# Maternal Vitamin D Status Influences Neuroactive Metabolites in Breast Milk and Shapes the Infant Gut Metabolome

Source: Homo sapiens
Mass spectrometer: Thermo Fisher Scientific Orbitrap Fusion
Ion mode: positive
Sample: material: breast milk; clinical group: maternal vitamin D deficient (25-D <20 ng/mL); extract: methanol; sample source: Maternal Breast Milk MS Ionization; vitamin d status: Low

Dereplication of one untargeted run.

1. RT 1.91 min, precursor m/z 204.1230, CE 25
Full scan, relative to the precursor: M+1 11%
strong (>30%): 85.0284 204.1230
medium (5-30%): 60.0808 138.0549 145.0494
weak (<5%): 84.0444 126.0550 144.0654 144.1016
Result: The ion is C9H18NO4+. Confidence 1.00.
Assigned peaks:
60.0808 = C3H10N+
85.0284 = C4H5O2+
126.0550 = C6H8NO2+
138.0549 = C7H8NO2+
144.1016 = C7H14NO2+
145.0494 = C6H9O4+
204.1230 = precursor

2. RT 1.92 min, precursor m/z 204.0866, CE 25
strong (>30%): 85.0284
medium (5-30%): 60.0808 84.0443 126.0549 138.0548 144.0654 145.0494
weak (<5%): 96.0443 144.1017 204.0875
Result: The ion is C8H14NO5+. Confidence 0.99.
Candidates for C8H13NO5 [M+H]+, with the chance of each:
CC1=NC2C(O1)OC(CO)C(O)C2O: 0.05
N2-Acetyl-aminoadipate, CC(=O)NC(CCCC(=O)O)C(=O)O: 0.04
CC(=O)NC1C2OCC(O2)C(O)C1O: 0.04
other: 0.87
Assigned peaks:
60.0808 = C3H10N+
84.0443 = C4H6NO+
85.0284 = C4H5O2+
126.0549 = C6H8NO2+
138.0548 = C7H8NO2+
144.0654 = C6H10NO3+
145.0494 = C6H9O4+
204.0875 = precursor

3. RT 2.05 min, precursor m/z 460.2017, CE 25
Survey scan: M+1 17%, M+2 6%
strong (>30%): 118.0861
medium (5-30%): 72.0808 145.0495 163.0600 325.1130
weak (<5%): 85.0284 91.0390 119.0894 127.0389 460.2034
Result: Formula only (level 4): ion C17H34NO13+; adduct uncertain.
Assigned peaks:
85.0284 = C4H5O2+
127.0389 = C6H7O3+
145.0495 = C6H9O4+
163.0600 = C6H11O5+
325.1130 = C12H21O10+
460.2034 = precursor

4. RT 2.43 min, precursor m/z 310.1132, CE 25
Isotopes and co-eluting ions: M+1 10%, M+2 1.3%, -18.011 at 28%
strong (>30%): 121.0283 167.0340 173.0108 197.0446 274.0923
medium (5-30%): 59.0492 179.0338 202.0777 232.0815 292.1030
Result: Ion C11H20NO9+, likely [M+H]+ of C11H19NO9; structure open. Confidence 0.99.
Candidates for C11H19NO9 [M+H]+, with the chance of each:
N-acetylneuraminate, CC(=O)NC1C(O)CC(O)(C(=O)O)OC1C(O)C(O)CO: 0.07
Aceneuramic acid, CC(=O)NC(C(O)CC(=O)C(=O)O)C(O)C(O)C(O)CO: 0.05
other: 0.88
Assigned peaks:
59.0492 = C3H7O+
121.0283 = C7H5O2+
167.0340 = C8H7O4+
179.0338 = C9H7O4+
197.0446 = C9H9O5+
232.0815 = C9H14NO6+
274.0923 = C11H16NO7+
292.1030 = C11H18NO8+

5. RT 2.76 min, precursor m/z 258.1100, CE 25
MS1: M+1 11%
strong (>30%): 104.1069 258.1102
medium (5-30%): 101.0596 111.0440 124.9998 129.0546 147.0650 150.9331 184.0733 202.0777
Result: The ion is C8H21NO6P+. Likely class: Glycerophospholipids. Confidence 0.99.
Assigned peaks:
101.0596 = C5H9O2+
104.1069 = C5H14NO+
111.0440 = C6H7O2+
124.9998 = C2H6O4P+
129.0546 = C6H9O3+
184.0733 = C5H15NO4P+
258.1102 = precursor

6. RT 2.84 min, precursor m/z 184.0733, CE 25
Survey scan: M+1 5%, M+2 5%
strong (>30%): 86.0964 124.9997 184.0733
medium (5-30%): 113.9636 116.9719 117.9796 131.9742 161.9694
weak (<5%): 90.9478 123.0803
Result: The ion is C5H15NO4P+. Confidence 0.99.
Assigned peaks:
86.0964 = C5H12N+
124.9997 = C2H6O4P+
184.0733 = precursor

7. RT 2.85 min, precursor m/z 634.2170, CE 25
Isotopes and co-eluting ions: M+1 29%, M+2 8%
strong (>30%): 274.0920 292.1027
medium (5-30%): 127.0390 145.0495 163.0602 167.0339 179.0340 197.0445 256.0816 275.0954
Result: [M+H]+ of C23H39NO19: Glycan 3'-Sialyllactose, CC(=O)NC1C(O)CC(OC2C(O)C(CO)OC(OC3C(CO)OC(O)C(O)C3O)C2O)(C(=O)O)OC1C(O)C(O)CO, or an isomer much like it. Confidence 1.00.
Candidates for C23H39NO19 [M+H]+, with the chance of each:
Glycan 3'-Sialyllactose, CC(=O)NC1C(O)CC(OC2C(O)C(CO)OC(OC3C(CO)OC(O)C(O)C3O)C2O)(C(=O)O)OC1C(O)C(O)CO: 0.15
3'-Sialyllactose, CC(=O)NC1C(O)CC(OC2C(O)C(CO)OC(OC(C(O)CO)C(O)C(O)C=O)C2O)(C(=O)O)OC1C(O)C(O)CO: 0.07
Glycan 6'-Sialyllactose, CC(=O)NC1C(O)CC(OCC2OC(OC3C(CO)OC(O)C(O)C3O)C(O)C(O)C2O)(C(=O)O)OC1C(O)C(O)CO: 0.06
CC(=O)NC1C(O)CC(OC2C(O)C(CO)OC(OC3C(O)C(O)OC(CO)C3O)C2O)(C(=O)O)OC1C(O)C(O)CO: 0.03
CC(=O)NC1C(O)CC(OCC2OC(OC(C(O)CO)C(O)C(O)C=O)C(O)C(O)C2O)(C(=O)O)OC1C(O)C(O)CO: 0.03
other: 0.66
Assigned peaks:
127.0390 = C6H7O3+
145.0495 = C6H9O4+
163.0602 = C6H11O5+
167.0339 = C8H7O4+
179.0340 = C9H7O4+
197.0445 = C9H9O5+
256.0816 = C11H14NO6+
274.0920 = C11H16NO7+
292.1027 = C11H18NO8+

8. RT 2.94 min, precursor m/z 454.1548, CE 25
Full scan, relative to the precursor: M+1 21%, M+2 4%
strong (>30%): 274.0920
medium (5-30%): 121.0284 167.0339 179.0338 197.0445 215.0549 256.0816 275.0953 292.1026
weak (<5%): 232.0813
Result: The ion is C17H28NO13+. Likely class: Organooxygen compounds. Confidence 0.92.
Assigned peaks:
121.0284 = C7H5O2+
167.0339 = C8H7O4+
179.0338 = C9H7O4+
197.0445 = C9H9O5+
215.0549 = C9H11O6+
232.0813 = C9H14NO6+
256.0816 = C11H14NO6+
274.0920 = C11H16NO7+
292.1026 = C11H18NO8+

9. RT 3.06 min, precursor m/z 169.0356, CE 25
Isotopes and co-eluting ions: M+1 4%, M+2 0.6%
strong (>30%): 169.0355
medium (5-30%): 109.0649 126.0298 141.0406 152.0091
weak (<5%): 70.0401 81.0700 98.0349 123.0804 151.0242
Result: Level 3: C5H4N4O3 | [M+H]+ | Uric acid or isomer | O=c1[nH]c(=O)c2[nH]c(=O)[nH]c2[nH]1.
Assigned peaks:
98.0349 = C3H4N3O+
126.0298 = C4H4N3O2+
141.0406 = C4H5N4O2+
151.0242 = C5H3N4O2+
169.0355 = precursor

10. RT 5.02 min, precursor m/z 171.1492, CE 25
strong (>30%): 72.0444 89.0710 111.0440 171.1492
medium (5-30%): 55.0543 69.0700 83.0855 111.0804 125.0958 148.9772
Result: Ion C9H19N2O+, likely [M+H]+ of C9H18N2O; structure open. Confidence 0.92.
Candidates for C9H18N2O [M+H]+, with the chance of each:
3-Cyclohexyl-1,1-dimethylurea, CN(C)C(=O)NC1CCCCC1: 0.11
other: 0.89
Assigned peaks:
55.0543 = C4H7+
69.0700 = C5H9+
72.0444 = C3H6NO+
83.0855 = C6H11+
89.0710 = C3H9N2O+
111.0804 = C7H11O+
125.0958 = C8H13O+
171.1492 = precursor

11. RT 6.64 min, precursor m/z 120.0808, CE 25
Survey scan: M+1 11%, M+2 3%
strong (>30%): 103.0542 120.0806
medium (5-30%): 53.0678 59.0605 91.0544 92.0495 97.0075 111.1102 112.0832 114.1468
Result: The ion is C8H10N+. Possibly formed in the source. Confidence 1.00.
Assigned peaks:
91.0544 = C7H7+
92.0495 = C6H6N+
103.0542 = C8H7+
120.0806 = precursor

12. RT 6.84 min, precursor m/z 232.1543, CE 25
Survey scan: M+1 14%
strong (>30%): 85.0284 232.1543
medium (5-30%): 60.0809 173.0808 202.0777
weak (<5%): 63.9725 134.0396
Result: CAR 4:0, C11H21NO4, [M+H]+; acylcarnitine by its class-specific fragments.
Assigned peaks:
60.0809 = C3H10N+
85.0284 = C4H5O2+
173.0808 = C8H13O4+
232.1543 = precursor

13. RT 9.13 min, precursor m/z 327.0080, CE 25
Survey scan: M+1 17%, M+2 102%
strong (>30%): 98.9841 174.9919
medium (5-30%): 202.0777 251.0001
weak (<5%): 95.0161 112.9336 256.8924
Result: The ion is C9H19Cl3O4P+. Confidence 0.98.
Candidates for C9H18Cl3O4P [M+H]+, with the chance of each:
Tris(1-chloro-2-propyl)phosphate, CC(CCl)OP(=O)(OC(C)CCl)OC(C)CCl: 0.28
bis(1-chloropropan-2-yl) 2-chloropropyl phosphate, CC(Cl)COP(=O)(OC(C)CCl)OC(C)CCl: 0.05
Tris(2-chloropropyl) phosphate, CC(Cl)COP(=O)(OCC(C)Cl)OCC(C)Cl: 0.04
other: 0.63

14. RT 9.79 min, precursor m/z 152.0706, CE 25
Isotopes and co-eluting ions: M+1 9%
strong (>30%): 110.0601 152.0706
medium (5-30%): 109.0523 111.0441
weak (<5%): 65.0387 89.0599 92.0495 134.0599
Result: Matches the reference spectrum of Acetaminophen. Formula C8H9NO2, ion [M+H]+, structure CC(=O)Nc1ccc(O)cc1. Could also be 3-Acetamidophenol (CC(=O)Nc1cccc(O)c1).
Assigned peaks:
65.0387 = C5H5+
92.0495 = C6H6N+
110.0601 = C6H8NO+
111.0441 = C6H7O2+
134.0599 = C8H8NO+
152.0706 = precursor

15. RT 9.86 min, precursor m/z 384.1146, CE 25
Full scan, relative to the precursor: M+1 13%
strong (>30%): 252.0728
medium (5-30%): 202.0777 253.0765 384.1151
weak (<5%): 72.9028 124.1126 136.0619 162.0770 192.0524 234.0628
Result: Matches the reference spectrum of S-N6-succinyladenosine. Formula C14H17N5O8, ion [M+H]+, structure O=C(O)CC(Nc1ncnc2c1ncn2C1OC(CO)C(O)C1O)C(=O)O.
Assigned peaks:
136.0619 = C5H6N5+ protonated adenine
162.0770 = C7H8N5+
192.0524 = C7H6N5O2+
234.0628 = C9H8N5O3+
252.0728 = C9H10N5O4+ from *n1cnc2c(NC(CC(=O)O)C(=O)O)ncnc21
384.1151 = precursor

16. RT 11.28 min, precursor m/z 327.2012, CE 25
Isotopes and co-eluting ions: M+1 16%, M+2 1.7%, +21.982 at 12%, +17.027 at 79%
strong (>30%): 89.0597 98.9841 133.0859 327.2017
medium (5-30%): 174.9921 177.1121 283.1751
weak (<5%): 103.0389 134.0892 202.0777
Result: Best structure, with high confidence: heptaethylene glycol, OCCOCCOCCOCCOCCOCCOCCO (C14H30O8, [M+H]+). Confidence 0.96.
Candidates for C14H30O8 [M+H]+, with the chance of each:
heptaethylene glycol, OCCOCCOCCOCCOCCOCCOCCO: 0.96
other: 0.04
Assigned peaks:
89.0597 = C4H9O2+ from *CCOCCO
103.0389 = C4H7O3+
133.0859 = C6H13O3+ from *CCOCCOCCO
177.1121 = C8H17O4+ from *CCOCCOCCOCCO
283.1751 = C12H27O7+
327.2017 = precursor

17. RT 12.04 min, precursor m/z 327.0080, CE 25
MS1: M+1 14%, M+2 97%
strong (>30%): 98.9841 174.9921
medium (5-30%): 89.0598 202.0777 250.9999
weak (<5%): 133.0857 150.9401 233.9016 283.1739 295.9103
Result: The ion is C9H19Cl3O4P+. Likely class: Organic phosphoric acids and derivatives. Confidence 0.98.
Candidates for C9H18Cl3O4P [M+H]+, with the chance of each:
Tris(1-chloro-2-propyl)phosphate, CC(CCl)OP(=O)(OC(C)CCl)OC(C)CCl: 0.28
bis(1-chloropropan-2-yl) 2-chloropropyl phosphate, CC(Cl)COP(=O)(OC(C)CCl)OC(C)CCl: 0.05
Tris(2-chloropropyl) phosphate, CC(Cl)COP(=O)(OCC(C)Cl)OCC(C)Cl: 0.04
other: 0.63

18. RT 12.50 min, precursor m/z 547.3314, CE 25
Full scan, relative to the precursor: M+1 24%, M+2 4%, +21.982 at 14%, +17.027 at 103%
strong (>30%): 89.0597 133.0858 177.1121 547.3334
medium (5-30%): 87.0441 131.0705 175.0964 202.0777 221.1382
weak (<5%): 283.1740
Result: The ion is C24H51O13+. Confidence 0.99.
Assigned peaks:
87.0441 = C4H7O2+
89.0597 = C4H9O2+
131.0705 = C6H11O3+
133.0858 = C6H13O3+
175.0964 = C8H15O4+
177.1121 = C8H17O4+
221.1382 = C10H21O5+
283.1740 = C12H27O7+
547.3334 = precursor

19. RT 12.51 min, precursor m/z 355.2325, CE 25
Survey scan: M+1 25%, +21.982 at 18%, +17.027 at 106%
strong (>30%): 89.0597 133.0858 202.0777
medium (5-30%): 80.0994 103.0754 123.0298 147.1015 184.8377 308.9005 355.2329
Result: Ion C16H35O8+, likely [M+H]+ of C16H34O8; structure open. Likely class: Organooxygen compounds. Confidence 0.93.
Assigned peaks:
89.0597 = C4H9O2+
103.0754 = C5H11O2+
133.0858 = C6H13O3+
147.1015 = C7H15O3+
355.2329 = precursor

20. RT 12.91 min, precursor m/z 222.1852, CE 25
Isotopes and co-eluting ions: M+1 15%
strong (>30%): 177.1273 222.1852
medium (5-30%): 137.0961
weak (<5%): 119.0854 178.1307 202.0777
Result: The ion is C14H24NO+. Confidence 0.99.
Assigned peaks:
137.0961 = C9H13O+
177.1273 = C12H17O+
222.1852 = precursor

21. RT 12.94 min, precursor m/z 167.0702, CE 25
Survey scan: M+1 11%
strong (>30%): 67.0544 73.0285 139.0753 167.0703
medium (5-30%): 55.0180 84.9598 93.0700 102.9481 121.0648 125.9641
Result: The ion is C9H11O3+. Confidence 1.00.
Assigned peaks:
55.0180 = C3H3O+
67.0544 = C5H7+
73.0285 = C3H5O2+
93.0700 = C7H9+
121.0648 = C8H9O+
139.0753 = C8H11O2+
167.0703 = precursor

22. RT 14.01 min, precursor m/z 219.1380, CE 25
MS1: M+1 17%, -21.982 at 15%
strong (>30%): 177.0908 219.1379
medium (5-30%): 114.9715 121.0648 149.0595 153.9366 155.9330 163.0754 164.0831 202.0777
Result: The ion is C14H19O2+. Confidence 0.99.
Candidates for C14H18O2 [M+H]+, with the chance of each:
2,2,7,7-tetramethyl-3,6-dihydrofuro[3,2-g][1]benzofuran, CC1(C)Cc2ccc3c(c2O1)OC(C)(C)C3: 0.23
2,2-dimethyl-7-(2-methylprop-2-enoxy)-3H-1-benzofuran, C=C(C)COc1cccc2c1OC(C)(C)C2: 0.17
other: 0.60
Assigned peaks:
121.0648 = C8H9O+
149.0595 = C9H9O2+
163.0754 = C10H11O2+
164.0831 = C10H12O2+•
177.0908 = C11H13O2+
219.1379 = precursor

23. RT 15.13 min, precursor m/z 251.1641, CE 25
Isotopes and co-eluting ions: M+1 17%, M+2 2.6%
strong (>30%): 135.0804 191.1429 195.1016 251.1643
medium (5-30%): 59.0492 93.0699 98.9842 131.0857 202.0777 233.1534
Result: The ion is C15H23O3+. Confidence 1.00.
Assigned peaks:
59.0492 = C3H7O+
93.0699 = C7H9+
131.0857 = C10H11+
135.0804 = C9H11O+
191.1429 = C13H19O+
195.1016 = C11H15O3+
233.1534 = C15H21O2+
251.1643 = precursor

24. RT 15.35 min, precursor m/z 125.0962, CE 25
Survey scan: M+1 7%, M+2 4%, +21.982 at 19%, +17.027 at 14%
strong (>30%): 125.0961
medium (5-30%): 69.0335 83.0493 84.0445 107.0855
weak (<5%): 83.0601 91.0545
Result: Ion C8H13O+, likely [M+H]+ of C8H12O; structure open. Confidence 0.95.
Candidates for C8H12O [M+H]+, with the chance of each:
3,5-Dimethyl-2-cyclohexen-1-one, CC1=CC(=O)CC(C)C1: 0.25
3,4,4-Trimethyl-2-cyclopenten-1-one, CC1=CC(=O)CC1(C)C: 0.07
3,5,5-trimethyl-2-cyclopenten-1-one, CC1=CC(=O)C(C)(C)C1: 0.06
2-methylhepta-2,5-dien-4-one, CC=CC(=O)C=C(C)C: 0.05
3,6-dimethylcyclohex-2-en-1-one, CC1=CC(=O)C(C)CC1: 0.05
other: 0.52
Assigned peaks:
69.0335 = C4H5O+
83.0493 = C5H7O+
91.0545 = C7H7+
107.0855 = C8H11+
125.0961 = precursor

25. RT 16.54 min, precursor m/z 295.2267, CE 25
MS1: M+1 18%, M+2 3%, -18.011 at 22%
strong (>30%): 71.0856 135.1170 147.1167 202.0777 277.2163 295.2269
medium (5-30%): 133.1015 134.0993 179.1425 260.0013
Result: The ion is C18H31O3+. Confidence 0.97.
Assigned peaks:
71.0856 = C5H11+
133.1015 = C10H13+
135.1170 = C10H15+
147.1167 = C11H15+
179.1425 = C12H19O+
277.2163 = C18H29O2+
295.2269 = precursor

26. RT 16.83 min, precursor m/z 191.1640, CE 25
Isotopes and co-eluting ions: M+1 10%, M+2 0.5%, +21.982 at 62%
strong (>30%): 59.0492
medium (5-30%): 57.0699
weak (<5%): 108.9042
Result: Ion C10H23O3+, likely [M+H]+ of C10H22O3; structure open. Confidence 0.99.
Candidates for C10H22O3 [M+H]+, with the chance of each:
1-(1-butoxypropan-2-yloxy)propan-2-ol, CCCCOCC(C)OCC(C)O: 0.24
2-(2-butoxypropoxy)propan-1-ol, CCCCOC(C)COC(C)CO: 0.05
3-(3-butoxypropoxy)propan-1-ol, CCCCOCCCOCCCO (in silico): 0.03
other: 0.68
Assigned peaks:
57.0699 = C4H9+
59.0492 = C3H7O+

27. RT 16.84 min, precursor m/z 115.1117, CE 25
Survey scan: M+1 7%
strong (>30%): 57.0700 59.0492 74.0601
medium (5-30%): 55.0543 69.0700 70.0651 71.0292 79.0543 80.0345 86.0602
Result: Ion C7H15O+, likely [M+H]+ of C7H14O; structure open. Confidence 0.91.
Assigned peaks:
55.0543 = C4H7+
57.0700 = C4H9+
59.0492 = C3H7O+
69.0700 = C5H9+

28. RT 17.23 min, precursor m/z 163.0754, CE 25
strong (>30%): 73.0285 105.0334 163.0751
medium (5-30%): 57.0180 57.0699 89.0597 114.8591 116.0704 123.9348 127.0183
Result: The ion is C10H11O2+. Confidence 1.00.
Candidates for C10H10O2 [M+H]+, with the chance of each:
Benzoylacetone, CC(=O)CC(=O)c1ccccc1: 0.47
Allyl benzoate, C=CCOC(=O)c1ccccc1: 0.10
other: 0.43
Assigned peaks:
73.0285 = C3H5O2+
105.0334 = C7H5O+
163.0751 = precursor

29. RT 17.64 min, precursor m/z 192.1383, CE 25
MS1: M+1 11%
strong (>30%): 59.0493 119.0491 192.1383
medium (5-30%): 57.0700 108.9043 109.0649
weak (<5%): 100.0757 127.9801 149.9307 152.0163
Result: The ion is C12H18NO+. Confidence 1.00.
Assigned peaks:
57.0700 = C4H9+
59.0493 = C3H7O+
100.0757 = C5H10NO+
109.0649 = C7H9O+
119.0491 = C8H7O+
192.1383 = precursor

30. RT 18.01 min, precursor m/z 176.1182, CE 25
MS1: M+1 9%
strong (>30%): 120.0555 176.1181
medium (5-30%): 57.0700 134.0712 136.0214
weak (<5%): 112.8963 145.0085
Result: The ion is C10H14N3+. Confidence 1.00.
Assigned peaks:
57.0700 = C4H9+
120.0555 = C6H6N3+
134.0712 = C7H8N3+
176.1181 = precursor
